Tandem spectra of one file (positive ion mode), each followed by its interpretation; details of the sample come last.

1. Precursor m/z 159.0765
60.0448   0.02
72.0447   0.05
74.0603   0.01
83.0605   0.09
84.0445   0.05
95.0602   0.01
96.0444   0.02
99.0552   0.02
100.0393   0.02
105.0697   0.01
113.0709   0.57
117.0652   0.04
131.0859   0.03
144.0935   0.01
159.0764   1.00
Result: Putatively 5-hydroxyectoine (C6H10N2O3, [M+H]+): CC1=NC(C(=O)O)C(O)CN1. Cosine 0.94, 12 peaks. RT = 0.7 min.
Peaks:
60.0448: C2H6NO+
72.0447: C3H6NO+
83.0605: C4H7N2+
84.0445: C4H6NO+
95.0602: C5H7N2+
96.0444: C5H6NO+
99.0552: C4H7N2O+
100.0393: C4H6NO2+
113.0709: C5H9N2O+
117.0652: C4H9N2O2+
159.0764: C6H11N2O3+ precursor

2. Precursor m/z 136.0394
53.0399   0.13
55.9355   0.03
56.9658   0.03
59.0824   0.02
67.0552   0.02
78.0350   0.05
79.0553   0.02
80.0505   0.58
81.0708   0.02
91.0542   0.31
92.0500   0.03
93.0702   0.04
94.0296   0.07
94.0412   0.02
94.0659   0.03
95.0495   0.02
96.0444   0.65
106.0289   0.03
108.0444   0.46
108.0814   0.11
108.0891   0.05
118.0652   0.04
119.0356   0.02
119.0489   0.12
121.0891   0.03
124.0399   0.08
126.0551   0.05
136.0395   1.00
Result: The ion is C7H6NO2+. RT = 0.7 min.
Peaks:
94.0296: C5H4NO+
106.0289: C6H4NO+
108.0444: C6H6NO+
136.0395: C7H6NO2+ precursor
Possible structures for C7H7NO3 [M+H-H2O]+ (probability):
5-Aminosalicylic acid, Nc1ccc(O)c(C(=O)O)c1 (0.26)
3-amino-4-hydroxybenzoic acid, Nc1cc(C(=O)O)ccc1O (0.03)
3-aminosalicylic acid, Nc1cccc(C(=O)O)c1O (0.03)
something else (0.68)

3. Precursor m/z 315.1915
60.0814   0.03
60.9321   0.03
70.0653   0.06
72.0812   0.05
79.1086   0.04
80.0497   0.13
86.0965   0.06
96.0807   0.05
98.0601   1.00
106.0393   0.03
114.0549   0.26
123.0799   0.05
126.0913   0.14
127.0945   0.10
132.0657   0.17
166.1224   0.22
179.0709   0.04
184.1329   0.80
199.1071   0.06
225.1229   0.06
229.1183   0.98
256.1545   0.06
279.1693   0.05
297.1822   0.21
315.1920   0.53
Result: C15H27N2O5+; most likely C15H26N2O5 as [M+H]+. No structure assigned. RT = 0.8 min.
Peaks:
70.0653: C4H8N+
72.0812: C4H10N+
80.0497: C5H6N+
86.0965: C5H12N+
96.0807: C6H10N+
98.0601: C5H8NO+
114.0549: C5H8NO2+
123.0799: C8H11O+
126.0913: C7H12NO+
132.0657: C5H10NO3+
166.1224: C10H16NO+
184.1329: C10H18NO2+
199.1071: C9H15N2O3+
225.1229: C11H17N2O3+
229.1183: C10H17N2O4+
256.1545: C13H22NO4+
279.1693: C15H23N2O3+
315.1920: C15H27N2O5+ precursor

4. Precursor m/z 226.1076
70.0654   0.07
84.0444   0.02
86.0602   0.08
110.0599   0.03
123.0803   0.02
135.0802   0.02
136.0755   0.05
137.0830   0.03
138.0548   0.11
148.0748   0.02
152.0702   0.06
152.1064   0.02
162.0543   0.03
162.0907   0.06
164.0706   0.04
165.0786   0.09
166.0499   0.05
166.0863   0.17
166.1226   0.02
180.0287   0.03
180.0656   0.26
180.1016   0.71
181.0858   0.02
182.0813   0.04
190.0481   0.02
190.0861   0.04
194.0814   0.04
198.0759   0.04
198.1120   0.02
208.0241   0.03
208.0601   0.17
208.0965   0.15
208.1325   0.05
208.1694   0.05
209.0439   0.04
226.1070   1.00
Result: C11H16NO4+; most likely C11H15NO4 as [M+H]+. No structure assigned. RT = 0.8 min.
Peaks:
70.0654: C4H8N+
86.0602: C4H8NO+
136.0755: C8H10NO+
138.0548: C7H8NO2+
152.0702: C8H10NO2+
162.0907: C10H12NO+
164.0706: C9H10NO2+
165.0786: C9H11NO2+•
166.0499: C8H8NO3+
166.0863: C9H12NO2+
180.0656: C9H10NO3+
180.1016: C10H14NO2+
182.0813: C9H12NO3+
190.0861: C11H12NO2+
194.0814: C10H12NO3+
198.0759: C9H12NO4+
208.0965: C11H14NO3+
226.1070: C11H16NO4+ precursor

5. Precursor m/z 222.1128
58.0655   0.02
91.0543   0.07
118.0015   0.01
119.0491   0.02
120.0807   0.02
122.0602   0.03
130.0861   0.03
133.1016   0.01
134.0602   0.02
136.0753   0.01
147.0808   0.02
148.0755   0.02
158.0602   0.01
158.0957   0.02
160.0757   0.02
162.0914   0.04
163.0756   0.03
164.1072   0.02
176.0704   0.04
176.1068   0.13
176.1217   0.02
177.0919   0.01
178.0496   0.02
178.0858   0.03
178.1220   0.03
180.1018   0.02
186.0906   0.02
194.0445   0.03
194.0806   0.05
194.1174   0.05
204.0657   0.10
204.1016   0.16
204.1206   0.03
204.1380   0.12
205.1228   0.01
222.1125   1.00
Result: The ion is C12H16NO3+. RT = 0.9 min.
Peaks:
58.0655: C3H8N+
91.0543: C7H7+
119.0491: C8H7O+
120.0807: C8H10N+
122.0602: C7H8NO+
130.0861: C6H12NO2+
134.0602: C8H8NO+
136.0753: C8H10NO+
147.0808: C10H11O+
148.0755: C9H10NO+
158.0602: C10H8NO+
158.0957: C11H12N+
160.0757: C10H10NO+
162.0914: C10H12NO+
163.0756: C10H11O2+
164.1072: C10H14NO+
176.0704: C10H10NO2+
176.1068: C11H14NO+
177.0919: C11H13O2+
178.0496: C9H8NO3+
178.0858: C10H12NO2+
178.1220: C11H16NO+
180.1018: C10H14NO2+
186.0906: C12H12NO+
194.0806: C10H12NO3+
194.1174: C11H16NO2+
204.1016: C12H14NO2+
222.1125: C12H16NO3+ precursor

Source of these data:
Source given for the study: environmental samples
Instrument: Q Exactive
This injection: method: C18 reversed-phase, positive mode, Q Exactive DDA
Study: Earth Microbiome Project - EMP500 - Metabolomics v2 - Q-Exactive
